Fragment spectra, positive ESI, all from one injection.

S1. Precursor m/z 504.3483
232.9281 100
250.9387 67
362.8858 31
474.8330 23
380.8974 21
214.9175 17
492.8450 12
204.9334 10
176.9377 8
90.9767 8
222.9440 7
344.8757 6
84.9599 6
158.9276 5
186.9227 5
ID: Unassigned. Observed at 0.9 min.

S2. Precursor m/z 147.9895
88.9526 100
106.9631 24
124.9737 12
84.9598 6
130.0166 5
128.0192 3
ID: Unassigned. Observed at 0.9 min.

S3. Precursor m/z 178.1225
178.1226 100 <C11H16NO+ (precursor)>
119.0492 47 <C8H7O+ (C3H9N lost)>
91.0542 15 <C7H7+ (C4H9NO lost)>
172.9532 11
147.9635 9
129.9523 8
173.0218 7
88.0215 7
90.9476 7
128.9508 6
135.9452 5
146.9616 5
136.9469 4
175.0017 4
153.9559 3
154.9419 3
159.9632 2
154.9573 2
ID: Composition C11H16NO+; not identified further. Observed at 0.6 min.

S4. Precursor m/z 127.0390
127.0388 100 <C6H7O3+ (precursor)>
109.0284 62 <C6H5O2+ (H2O lost)>
81.0338 46 <C5H5O+ (CH2O2 lost)>
99.0442 40 <C5H7O2+ (CO lost)>
97.0287 38 <C5H5O2+ (CH2O lost)>
83.0492 26 <C5H7O+ (CO2 lost)>
81.0700 21
83.0127 11 <C4H3O2+ (C2H4O lost)>
85.0285 9 <C4H5O2+ (C2H2O lost)>
83.0573 5
ID: Composition C6H7O3+; not identified further. Observed at 0.0 min.

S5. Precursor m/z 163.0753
105.0335 100 <C7H5O+ (C3H6O lost)>
163.0752 39 <C10H11O2+ (precursor)>
117.0545 27
99.0442 17 <C5H7O2+ (C5H4 lost)>
83.0494 13 <C5H7O+ (C5H4O lost)>
83.0130 11 <C4H3O2+ (C6H8 lost)>
85.0287 9 <C4H5O2+ (C6H6 lost)>
131.0492 4
87.0443 3
141.8501 2
ID: Composition C10H11O2+; not identified further. Observed at 0.1 min.
